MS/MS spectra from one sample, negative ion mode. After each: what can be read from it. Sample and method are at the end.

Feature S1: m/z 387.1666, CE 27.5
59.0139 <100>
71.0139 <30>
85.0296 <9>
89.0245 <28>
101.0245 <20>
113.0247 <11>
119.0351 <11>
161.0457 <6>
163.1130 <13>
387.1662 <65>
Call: C18H27O9-; most likely C18H28O9 as [M-H]-. No structure assigned. Class: Fatty Acyls. Estimated probability 0.98.
Chance of each structure for C18H28O9 [M-H]-: 12:4+3O fatty acyl hexoside, O=C(O)CC1CCC(=O)C1CC=CCCOC1OC(CO)C(O)C(O)C1O: 30%; CC=CC(CC1C(=O)CCC1CC(=O)O)OC1OC(CO)C(O)C(O)C1O: 7%; beta-Glucopyranosyl-11-hydroxyjasmonic acid, CC(C=CCC1C(=O)CCC1CC(=O)O)OC1OC(CO)C(O)C(O)C1O: 5%; O=C(O)CC1CCC(=O)C1CC=CCCOC1C(CO)OC(O)C(O)C1O: 4%; CCC=CCC1C(=O)CC(OC2OC(CO)C(O)C(O)C2O)C1CC(=O)O: 4%; other: 50%
Fragment ions: m/z 387.1662 C18H27O9- (precursor); m/z 163.1130 C11H15O-; m/z 161.0457 C6H9O5-; m/z 119.0351 C4H7O4-; m/z 113.0247 C5H5O3-; m/z 101.0245 C4H5O3-; m/z 89.0245 C3H5O3-; m/z 85.0296 C4H5O2-; m/z 71.0139 C3H3O2-; m/z 59.0139 C2H3O2-

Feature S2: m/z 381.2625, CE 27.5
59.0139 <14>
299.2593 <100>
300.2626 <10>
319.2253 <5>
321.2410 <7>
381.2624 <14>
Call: Unknown.

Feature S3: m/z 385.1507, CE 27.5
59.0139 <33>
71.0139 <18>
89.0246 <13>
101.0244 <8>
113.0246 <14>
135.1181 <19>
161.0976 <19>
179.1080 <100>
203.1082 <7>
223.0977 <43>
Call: C18H25O9-; most likely C18H26O9 as [M-H]-. No structure assigned. Estimated probability 0.96.
Fragment ions: m/z 223.0977 C12H15O4-; m/z 203.1082 C13H15O2-; m/z 179.1080 C11H15O2-; m/z 161.0976 C11H13O-; m/z 135.1181 C10H15-; m/z 113.0246 C5H5O3-; m/z 101.0244 C4H5O3-; m/z 89.0246 C3H5O3-; m/z 71.0139 C3H3O2-; m/z 59.0139 C2H3O2-

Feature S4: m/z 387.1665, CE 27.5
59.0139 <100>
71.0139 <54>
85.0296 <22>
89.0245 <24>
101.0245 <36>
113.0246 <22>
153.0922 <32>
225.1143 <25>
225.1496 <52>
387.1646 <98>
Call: Ion formula C18H27O9-; adduct and structure open. Class: Prenol lipids. Estimated probability 1.00.
Fragment ions: m/z 387.1646 C18H27O9- (precursor); m/z 225.1496 C13H21O3-; m/z 225.1143 C12H17O4-; m/z 153.0922 C9H13O2-; m/z 113.0246 C5H5O3-; m/z 101.0245 C4H5O3-; m/z 89.0245 C3H5O3-; m/z 85.0296 C4H5O2-; m/z 71.0139 C3H3O2-; m/z 59.0139 C2H3O2-

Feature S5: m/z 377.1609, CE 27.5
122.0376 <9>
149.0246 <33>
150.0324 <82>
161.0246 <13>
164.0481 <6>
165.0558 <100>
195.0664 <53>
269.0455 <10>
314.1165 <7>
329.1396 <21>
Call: Ion formula C20H25O7-; adduct and structure open. Estimated probability 1.00.
Fragment ions: m/z 329.1396 C19H21O5- (CH4O2 lost); m/z 195.0664 C10H11O4-; m/z 165.0558 C9H9O3-; m/z 161.0246 C9H5O3-; m/z 150.0324 C8H6O3-•; m/z 149.0246 C8H5O3-

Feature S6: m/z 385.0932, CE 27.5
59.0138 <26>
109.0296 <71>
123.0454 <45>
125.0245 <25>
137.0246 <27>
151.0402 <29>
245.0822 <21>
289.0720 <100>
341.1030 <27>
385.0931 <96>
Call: Ion formula C20H17O8-; adduct and structure open. Estimated probability 1.00.
Fragment ions: m/z 385.0931 C20H17O8- (precursor); m/z 341.1030 C19H17O6- (CO2 lost); m/z 289.0720 C15H13O6- (C5H4O2 lost); m/z 245.0822 C14H13O4-; m/z 151.0402 C8H7O3-; m/z 137.0246 C7H5O3-; m/z 125.0245 C6H5O3-; m/z 123.0454 C7H7O2-; m/z 109.0296 C6H5O2-; m/z 59.0138 C2H3O2-

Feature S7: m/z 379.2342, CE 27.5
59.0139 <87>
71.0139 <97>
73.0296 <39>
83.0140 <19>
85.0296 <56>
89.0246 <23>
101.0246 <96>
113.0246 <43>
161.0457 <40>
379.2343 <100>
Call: C18H35O8-; most likely C18H36O8 as [M-H]-. No structure assigned. Estimated probability 0.99.
Fragment ions: m/z 379.2343 C18H35O8- (precursor); m/z 161.0457 C6H9O5-; m/z 113.0246 C5H5O3-; m/z 101.0246 C4H5O3-; m/z 89.0246 C3H5O3-; m/z 85.0296 C4H5O2-; m/z 83.0140 C4H3O2-; m/z 73.0296 C3H5O2-; m/z 71.0139 C3H3O2-; m/z 59.0139 C2H3O2-

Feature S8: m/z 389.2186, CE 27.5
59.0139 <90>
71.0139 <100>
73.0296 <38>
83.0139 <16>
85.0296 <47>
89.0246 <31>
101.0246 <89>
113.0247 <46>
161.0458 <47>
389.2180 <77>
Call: C19H33O8-; most likely C19H34O8 as [M-H]-. No structure assigned. Class: Prenol lipids. Estimated probability 0.98.
Fragment ions: m/z 389.2180 C19H33O8- (precursor); m/z 161.0458 C6H9O5-; m/z 113.0247 C5H5O3-; m/z 101.0246 C4H5O3-; m/z 89.0246 C3H5O3-; m/z 85.0296 C4H5O2-; m/z 83.0139 C4H3O2-; m/z 73.0296 C3H5O2-; m/z 71.0139 C3H3O2-; m/z 59.0139 C2H3O2-

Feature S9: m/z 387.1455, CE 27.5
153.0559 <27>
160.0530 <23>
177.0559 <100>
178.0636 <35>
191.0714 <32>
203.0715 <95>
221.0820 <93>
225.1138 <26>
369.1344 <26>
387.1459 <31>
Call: C21H23O7-; most likely C21H24O7 as [M-H]-. No structure assigned. Estimated probability 0.99.
Fragment ions: m/z 387.1459 C21H23O7- (precursor); m/z 369.1344 C21H21O6- (H2O lost); m/z 225.1138 C12H17O4-; m/z 221.0820 C12H13O4-; m/z 203.0715 C12H11O3-; m/z 191.0714 C11H11O3-; m/z 178.0636 C10H10O3-•; m/z 177.0559 C10H9O3-; m/z 160.0530 C10H8O2-•; m/z 153.0559 C8H9O3-

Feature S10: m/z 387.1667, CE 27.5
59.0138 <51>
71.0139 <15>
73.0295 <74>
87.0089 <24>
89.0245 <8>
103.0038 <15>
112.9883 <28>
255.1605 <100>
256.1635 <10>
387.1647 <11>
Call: C18H27O9-; most likely C18H28O9 as [M-H]-. No structure assigned. Estimated probability 0.99.
Fragment ions: m/z 387.1647 C18H27O9- (precursor); m/z 255.1605 C14H23O4-; m/z 112.9883 C4HO4-; m/z 103.0038 C3H3O4-; m/z 89.0245 C3H5O3-; m/z 87.0089 C3H3O3-; m/z 73.0295 C3H5O2-; m/z 71.0139 C3H3O2-; m/z 59.0138 C2H3O2-

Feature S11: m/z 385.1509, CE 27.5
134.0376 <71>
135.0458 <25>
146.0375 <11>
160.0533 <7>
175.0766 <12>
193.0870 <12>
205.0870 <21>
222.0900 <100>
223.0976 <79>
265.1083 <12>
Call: C18H25O9-; most likely C18H26O9 as [M-H]-. No structure assigned. Estimated probability 0.99.
Fragment ions: m/z 265.1083 C14H17O5-; m/z 223.0976 C12H15O4-; m/z 222.0900 C12H14O4-•; m/z 205.0870 C12H13O3-; m/z 193.0870 C11H13O3-; m/z 175.0766 C11H11O2-; m/z 146.0375 C9H6O2-•; m/z 135.0458 C8H7O2-; m/z 134.0376 C8H6O2-•

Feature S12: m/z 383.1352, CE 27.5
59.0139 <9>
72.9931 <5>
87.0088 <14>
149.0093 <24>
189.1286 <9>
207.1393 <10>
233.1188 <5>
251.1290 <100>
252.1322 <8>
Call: C18H23O9- fits the precursor and fragments; [M-H]- of C18H24O9. Structure not assigned.
Fragment ions: m/z 251.1290 C14H19O4-; m/z 233.1188 C14H17O3-; m/z 207.1393 C13H19O2-; m/z 189.1286 C13H17O-; m/z 149.0093 C4H5O6-; m/z 87.0088 C3H3O3-; m/z 72.9931 C2HO3-; m/z 59.0139 C2H3O2-

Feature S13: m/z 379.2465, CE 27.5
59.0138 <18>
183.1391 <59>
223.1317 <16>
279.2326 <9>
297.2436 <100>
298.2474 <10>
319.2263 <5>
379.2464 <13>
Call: Unassigned.

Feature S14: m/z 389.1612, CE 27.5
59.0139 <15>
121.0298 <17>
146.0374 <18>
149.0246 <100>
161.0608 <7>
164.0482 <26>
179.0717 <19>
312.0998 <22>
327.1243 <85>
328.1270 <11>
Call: C21H25O7-; most likely C21H26O7 as [M-H]-. No structure assigned. Estimated probability 0.97.
Chance of each structure for C21H26O7 [M-H]-: COCC=Cc1ccc(OC(CO)C(O)c2ccc(O)c(OC)c2)c(OC)c1: 6%; COc1cc(C(OC)C(CO)Oc2ccc(C=CCO)cc2OC)ccc1O (in silico): 4%; other: 90%
Fragment ions: m/z 327.1243 C19H19O5- (C2H6O2 lost); m/z 312.0998 C18H16O5-•; m/z 179.0717 C10H11O3-; m/z 164.0482 C9H8O3-•; m/z 161.0608 C10H9O2-; m/z 149.0246 C8H5O3-; m/z 146.0374 C9H6O2-•; m/z 121.0298 C7H5O2-; m/z 59.0139 C2H3O2-

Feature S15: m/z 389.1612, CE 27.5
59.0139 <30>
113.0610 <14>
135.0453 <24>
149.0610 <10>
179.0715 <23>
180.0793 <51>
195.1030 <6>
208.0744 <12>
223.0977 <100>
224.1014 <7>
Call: C21H25O7-; most likely C21H26O7 as [M-H]-. No structure assigned. Estimated probability 0.93.
Fragment ions: m/z 223.0977 C12H15O4-; m/z 208.0744 C11H12O4-•; m/z 195.1030 C11H15O3-; m/z 180.0793 C10H12O3-•; m/z 179.0715 C10H11O3-; m/z 149.0610 C9H9O2-; m/z 135.0453 C8H7O2-; m/z 113.0610 C6H9O2-; m/z 59.0139 C2H3O2-

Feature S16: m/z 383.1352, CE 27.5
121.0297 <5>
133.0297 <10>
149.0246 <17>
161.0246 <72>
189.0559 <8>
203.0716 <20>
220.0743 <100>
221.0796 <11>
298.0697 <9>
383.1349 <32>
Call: C18H23O9-; most likely C18H24O9 as [M-H]-. No structure assigned. Estimated probability 0.99.
Fragment ions: m/z 383.1349 C18H23O9- (precursor); m/z 220.0743 C12H12O4-•; m/z 203.0716 C12H11O3-; m/z 189.0559 C11H9O3-; m/z 161.0246 C9H5O3-; m/z 149.0246 C8H5O3-; m/z 133.0297 C8H5O2-; m/z 121.0297 C7H5O2-

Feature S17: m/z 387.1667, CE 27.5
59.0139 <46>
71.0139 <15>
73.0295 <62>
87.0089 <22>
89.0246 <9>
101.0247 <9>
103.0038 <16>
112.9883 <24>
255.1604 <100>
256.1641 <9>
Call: C18H27O9-; most likely C18H28O9 as [M-H]-. No structure assigned. Estimated probability 0.99.
Fragment ions: m/z 255.1604 C14H23O4-; m/z 112.9883 C4HO4-; m/z 103.0038 C3H3O4-; m/z 101.0247 C4H5O3-; m/z 89.0246 C3H5O3-; m/z 87.0089 C3H3O3-; m/z 73.0295 C3H5O2-; m/z 71.0139 C3H3O2-; m/z 59.0139 C2H3O2-

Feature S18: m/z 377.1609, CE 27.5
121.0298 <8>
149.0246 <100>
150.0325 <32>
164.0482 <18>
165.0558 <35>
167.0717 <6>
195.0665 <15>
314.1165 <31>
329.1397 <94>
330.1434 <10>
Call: Ion formula C20H25O7-; adduct and structure open. Estimated probability 1.00.
Fragment ions: m/z 329.1397 C19H21O5- (CH4O2 lost); m/z 314.1165 C18H18O5-•; m/z 195.0665 C10H11O4-; m/z 167.0717 C9H11O3-; m/z 165.0558 C9H9O3-; m/z 164.0482 C9H8O3-•; m/z 150.0325 C8H6O3-•; m/z 149.0246 C8H5O3-; m/z 121.0298 C7H5O2-

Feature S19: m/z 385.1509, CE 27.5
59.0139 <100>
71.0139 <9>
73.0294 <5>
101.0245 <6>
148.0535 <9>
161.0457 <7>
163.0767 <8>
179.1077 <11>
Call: Ion formula C18H25O9-; adduct and structure open. Estimated probability 1.00.
Chance of each structure for C16H22O7 [M+CH3COO]-: Eugenyl glucoside, C=CCc1ccc(OC2OC(CO)C(O)C(O)C2O)c(OC)c1: 18%; other: 82%
Fragment ions: m/z 179.1077 C11H15O2-; m/z 163.0767 C10H11O2-; m/z 161.0457 C6H9O5-; m/z 101.0245 C4H5O3-; m/z 73.0294 C3H5O2-; m/z 71.0139 C3H3O2-; m/z 59.0139 C2H3O2-

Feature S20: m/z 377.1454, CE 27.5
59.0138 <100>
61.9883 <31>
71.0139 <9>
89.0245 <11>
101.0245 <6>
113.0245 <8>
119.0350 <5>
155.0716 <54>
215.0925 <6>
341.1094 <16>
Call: Ion formula C16H25O10-; adduct and structure open. Estimated probability 0.98.
Fragment ions: m/z 215.0925 C10H15O5-; m/z 155.0716 C8H11O3-; m/z 119.0350 C4H7O4-; m/z 113.0245 C5H5O3-; m/z 101.0245 C4H5O3-; m/z 89.0245 C3H5O3-; m/z 71.0139 C3H3O2-; m/z 59.0138 C2H3O2-

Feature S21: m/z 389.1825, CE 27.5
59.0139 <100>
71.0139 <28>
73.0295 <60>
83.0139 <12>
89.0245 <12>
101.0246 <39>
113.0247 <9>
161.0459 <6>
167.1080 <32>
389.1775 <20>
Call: C18H29O9-; most likely C18H30O9 as [M-H]-. No structure assigned. Estimated probability 0.96.
Fragment ions: m/z 389.1775 C18H29O9- (precursor); m/z 167.1080 C10H15O2-; m/z 161.0459 C6H9O5-; m/z 113.0247 C5H5O3-; m/z 101.0246 C4H5O3-; m/z 89.0245 C3H5O3-; m/z 83.0139 C4H3O2-; m/z 73.0295 C3H5O2-; m/z 71.0139 C3H3O2-; m/z 59.0139 C2H3O2-

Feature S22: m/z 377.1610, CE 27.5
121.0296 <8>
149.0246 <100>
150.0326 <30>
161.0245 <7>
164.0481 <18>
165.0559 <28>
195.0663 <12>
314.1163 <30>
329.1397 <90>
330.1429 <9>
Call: Ion formula C20H25O7-; adduct and structure open. Estimated probability 1.00.
Fragment ions: m/z 329.1397 C19H21O5- (CH4O2 lost); m/z 314.1163 C18H18O5-•; m/z 195.0663 C10H11O4-; m/z 165.0559 C9H9O3-; m/z 164.0481 C9H8O3-•; m/z 161.0245 C9H5O3-; m/z 150.0326 C8H6O3-•; m/z 149.0246 C8H5O3-; m/z 121.0296 C7H5O2-

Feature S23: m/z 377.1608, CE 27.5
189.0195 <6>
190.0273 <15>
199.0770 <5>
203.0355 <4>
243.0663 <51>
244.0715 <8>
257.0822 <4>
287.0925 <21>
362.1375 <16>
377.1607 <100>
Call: Ion formula C20H25O7-; adduct and structure open. Estimated probability 1.00.
Fragment ions: m/z 377.1607 C20H25O7- (precursor); m/z 362.1375 C19H22O7-•; m/z 287.0925 C16H15O5- (C4H10O2 lost); m/z 257.0822 C15H13O4-; m/z 243.0663 C14H11O4-; m/z 203.0355 C11H7O4-; m/z 199.0770 C13H11O2-; m/z 190.0273 C10H6O4-•

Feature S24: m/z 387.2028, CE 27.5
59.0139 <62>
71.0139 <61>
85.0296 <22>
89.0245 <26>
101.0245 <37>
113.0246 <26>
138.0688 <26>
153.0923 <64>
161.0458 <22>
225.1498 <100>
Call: Ion formula C19H31O8-; adduct and structure open. Estimated probability 1.00.
Fragment ions: m/z 225.1498 C13H21O3-; m/z 161.0458 C6H9O5-; m/z 153.0923 C9H13O2-; m/z 138.0688 C8H10O2-•; m/z 113.0246 C5H5O3-; m/z 101.0245 C4H5O3-; m/z 89.0245 C3H5O3-; m/z 85.0296 C4H5O2-; m/z 71.0139 C3H3O2-; m/z 59.0139 C2H3O2-

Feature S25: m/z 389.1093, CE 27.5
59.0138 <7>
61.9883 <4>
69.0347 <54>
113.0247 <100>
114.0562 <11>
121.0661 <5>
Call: C16H21O11-; most likely C16H22O11 as [M-H]-. No structure assigned. Estimated probability 0.98.
Chance of each structure for C16H22O11 [M-H]-: Oleoside, CC=C1C(OC2OC(CO)C(O)C(O)C2O)OC=C(C(=O)O)C1CC(=O)O: 18%; other: 82%
Fragment ions: m/z 121.0661 C8H9O-; m/z 113.0247 C5H5O3-; m/z 69.0347 C4H5O-; m/z 59.0138 C2H3O2-

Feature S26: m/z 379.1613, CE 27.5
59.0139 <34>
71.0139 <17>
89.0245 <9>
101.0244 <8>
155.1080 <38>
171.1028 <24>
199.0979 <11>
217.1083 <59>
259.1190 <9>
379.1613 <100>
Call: Ion formula C16H27O10-; adduct and structure open. Class: Fatty Acyls. Estimated probability 1.00.
Fragment ions: m/z 379.1613 C16H27O10- (precursor); m/z 259.1190 C12H19O6-; m/z 217.1083 C10H17O5-; m/z 199.0979 C10H15O4-; m/z 171.1028 C9H15O3-; m/z 155.1080 C9H15O2-; m/z 101.0244 C4H5O3-; m/z 89.0245 C3H5O3-; m/z 71.0139 C3H3O2-; m/z 59.0139 C2H3O2-

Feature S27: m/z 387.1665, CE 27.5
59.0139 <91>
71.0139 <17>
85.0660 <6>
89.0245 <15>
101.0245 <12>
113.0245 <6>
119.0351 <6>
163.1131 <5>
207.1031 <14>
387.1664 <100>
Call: C18H27O9-; most likely C18H28O9 as [M-H]-. No structure assigned. Class: Fatty Acyls. Estimated probability 0.99.
Chance of each structure for C18H28O9 [M-H]-: 12:4+3O fatty acyl hexoside, O=C(O)CC1CCC(=O)C1CC=CCCOC1OC(CO)C(O)C(O)C1O: 30%; CC=CC(CC1C(=O)CCC1CC(=O)O)OC1OC(CO)C(O)C(O)C1O: 7%; beta-Glucopyranosyl-11-hydroxyjasmonic acid, CC(C=CCC1C(=O)CCC1CC(=O)O)OC1OC(CO)C(O)C(O)C1O: 5%; O=C(O)CC1CCC(=O)C1CC=CCCOC1C(CO)OC(O)C(O)C1O: 4%; CCC=CCC1C(=O)CC(OC2OC(CO)C(O)C(O)C2O)C1CC(=O)O: 4%; other: 50%
Fragment ions: m/z 387.1664 C18H27O9- (precursor); m/z 207.1031 C12H15O3-; m/z 163.1131 C11H15O-; m/z 119.0351 C4H7O4-; m/z 113.0245 C5H5O3-; m/z 101.0245 C4H5O3-; m/z 89.0245 C3H5O3-; m/z 85.0660 C5H9O-; m/z 71.0139 C3H3O2-; m/z 59.0139 C2H3O2-

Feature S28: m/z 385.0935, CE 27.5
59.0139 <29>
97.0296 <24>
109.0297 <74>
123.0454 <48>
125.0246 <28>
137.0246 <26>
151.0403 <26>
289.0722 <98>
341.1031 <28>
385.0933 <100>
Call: Ion formula C20H17O8-; adduct and structure open. Estimated probability 1.00.
Fragment ions: m/z 385.0933 C20H17O8- (precursor); m/z 341.1031 C19H17O6- (CO2 lost); m/z 289.0722 C15H13O6- (C5H4O2 lost); m/z 151.0403 C8H7O3-; m/z 137.0246 C7H5O3-; m/z 125.0246 C6H5O3-; m/z 123.0454 C7H7O2-; m/z 109.0297 C6H5O2-; m/z 97.0296 C5H5O2-; m/z 59.0139 C2H3O2-

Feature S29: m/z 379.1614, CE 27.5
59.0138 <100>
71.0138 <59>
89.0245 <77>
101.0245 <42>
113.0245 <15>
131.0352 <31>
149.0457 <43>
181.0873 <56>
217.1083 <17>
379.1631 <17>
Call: C16H27O10-; most likely C16H28O10 as [M-H]-. No structure assigned. Class: Fatty Acyls. Estimated probability 0.96.
Fragment ions: m/z 379.1631 C16H27O10- (precursor); m/z 217.1083 C10H17O5-; m/z 181.0873 C10H13O3-; m/z 149.0457 C5H9O5-; m/z 131.0352 C5H7O4-; m/z 113.0245 C5H5O3-; m/z 101.0245 C4H5O3-; m/z 89.0245 C3H5O3-; m/z 71.0138 C3H3O2-; m/z 59.0138 C2H3O2-

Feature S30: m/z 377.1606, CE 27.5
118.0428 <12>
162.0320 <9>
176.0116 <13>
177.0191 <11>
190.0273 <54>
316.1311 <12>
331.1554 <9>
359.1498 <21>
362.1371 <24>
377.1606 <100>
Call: Ion formula C20H25O7-; adduct and structure open. Estimated probability 1.00.
Fragment ions: m/z 377.1606 C20H25O7- (precursor); m/z 362.1371 C19H22O7-•; m/z 359.1498 C20H23O6- (H2O lost); m/z 331.1554 C19H23O5- (CH2O2 lost); m/z 316.1311 C18H20O5-•; m/z 190.0273 C10H6O4-•; m/z 177.0191 C9H5O4-; m/z 162.0320 C9H6O3-•; m/z 118.0428 C8H6O-•

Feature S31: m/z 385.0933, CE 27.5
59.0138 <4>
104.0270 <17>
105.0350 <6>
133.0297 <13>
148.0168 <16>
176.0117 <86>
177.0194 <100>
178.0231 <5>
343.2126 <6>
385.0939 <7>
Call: Ion formula C20H17O8-; adduct and structure open. Estimated probability 0.97.
Fragment ions: m/z 385.0939 C20H17O8- (precursor); m/z 177.0194 C9H5O4-; m/z 133.0297 C8H5O2-; m/z 105.0350 C7H5O-; m/z 104.0270 C7H4O-•; m/z 59.0138 C2H3O2-

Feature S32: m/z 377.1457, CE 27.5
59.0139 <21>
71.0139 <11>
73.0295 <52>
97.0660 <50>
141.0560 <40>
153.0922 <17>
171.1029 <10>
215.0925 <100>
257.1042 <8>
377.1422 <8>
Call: Ion formula C16H25O10-; adduct and structure open. Estimated probability 1.00.
Fragment ions: m/z 377.1422 C16H25O10- (precursor); m/z 257.1042 C12H17O6-; m/z 215.0925 C10H15O5-; m/z 171.1029 C9H15O3-; m/z 153.0922 C9H13O2-; m/z 141.0560 C7H9O3-; m/z 97.0660 C6H9O-; m/z 73.0295 C3H5O2-; m/z 71.0139 C3H3O2-; m/z 59.0139 C2H3O2-

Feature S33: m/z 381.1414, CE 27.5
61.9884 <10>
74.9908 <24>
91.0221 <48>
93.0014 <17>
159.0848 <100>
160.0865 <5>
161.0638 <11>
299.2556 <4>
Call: Unknown.

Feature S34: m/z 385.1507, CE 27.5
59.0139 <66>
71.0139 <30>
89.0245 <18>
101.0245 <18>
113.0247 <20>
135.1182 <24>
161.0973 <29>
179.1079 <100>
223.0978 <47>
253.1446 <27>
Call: C18H25O9-; most likely C18H26O9 as [M-H]-. No structure assigned. Estimated probability 0.93.
Fragment ions: m/z 253.1446 C14H21O4-; m/z 223.0978 C12H15O4-; m/z 179.1079 C11H15O2-; m/z 161.0973 C11H13O-; m/z 135.1182 C10H15-; m/z 113.0247 C5H5O3-; m/z 101.0245 C4H5O3-; m/z 89.0245 C3H5O3-; m/z 71.0139 C3H3O2-; m/z 59.0139 C2H3O2-

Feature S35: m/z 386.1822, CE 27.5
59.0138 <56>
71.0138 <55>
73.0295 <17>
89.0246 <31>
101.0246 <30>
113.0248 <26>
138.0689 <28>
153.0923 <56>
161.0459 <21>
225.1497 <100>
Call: Ion formula probably C18H28NO8-. Estimated probability 0.53.
Fragment ions: m/z 225.1497 C13H21O3-; m/z 161.0459 C6H9O5-; m/z 153.0923 C9H13O2-; m/z 138.0689 C8H10O2-•; m/z 113.0248 C5H5O3-; m/z 101.0246 C4H5O3-; m/z 89.0246 C3H5O3-; m/z 73.0295 C3H5O2-; m/z 71.0138 C3H3O2-; m/z 59.0138 C2H3O2-

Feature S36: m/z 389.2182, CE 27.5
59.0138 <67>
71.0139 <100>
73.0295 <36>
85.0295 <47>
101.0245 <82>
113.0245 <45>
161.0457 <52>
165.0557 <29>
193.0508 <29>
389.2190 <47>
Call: C19H33O8-; most likely C19H34O8 as [M-H]-. No structure assigned. Class: Prenol lipids. Estimated probability 0.95.
Fragment ions: m/z 389.2190 C19H33O8- (precursor); m/z 193.0508 C10H9O4-; m/z 165.0557 C9H9O3-; m/z 161.0457 C6H9O5-; m/z 113.0245 C5H5O3-; m/z 101.0245 C4H5O3-; m/z 85.0295 C4H5O2-; m/z 73.0295 C3H5O2-; m/z 71.0139 C3H3O2-; m/z 59.0138 C2H3O2-

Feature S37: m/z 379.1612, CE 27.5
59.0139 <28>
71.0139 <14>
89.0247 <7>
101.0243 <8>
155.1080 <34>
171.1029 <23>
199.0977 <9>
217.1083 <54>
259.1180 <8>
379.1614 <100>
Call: C16H27O10-; most likely C16H28O10 as [M-H]-. No structure assigned. Estimated probability 0.99.
Fragment ions: m/z 379.1614 C16H27O10- (precursor); m/z 259.1180 C12H19O6-; m/z 217.1083 C10H17O5-; m/z 199.0977 C10H15O4-; m/z 171.1029 C9H15O3-; m/z 155.1080 C9H15O2-; m/z 101.0243 C4H5O3-; m/z 89.0247 C3H5O3-; m/z 71.0139 C3H3O2-; m/z 59.0139 C2H3O2-

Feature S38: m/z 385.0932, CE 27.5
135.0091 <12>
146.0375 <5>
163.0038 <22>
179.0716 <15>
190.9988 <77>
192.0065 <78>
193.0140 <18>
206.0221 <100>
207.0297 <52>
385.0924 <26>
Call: Ion formula C20H17O8-; adduct and structure open. Class: Coumarinolignans. Estimated probability 1.00.
Fragment ions: m/z 385.0924 C20H17O8- (precursor); m/z 207.0297 C10H7O5-; m/z 206.0221 C10H6O5-•; m/z 193.0140 C9H5O5-; m/z 179.0716 C10H11O3-

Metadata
Organism listed for the study: Clematis chinensis
Instrument: Q Exactive
Study: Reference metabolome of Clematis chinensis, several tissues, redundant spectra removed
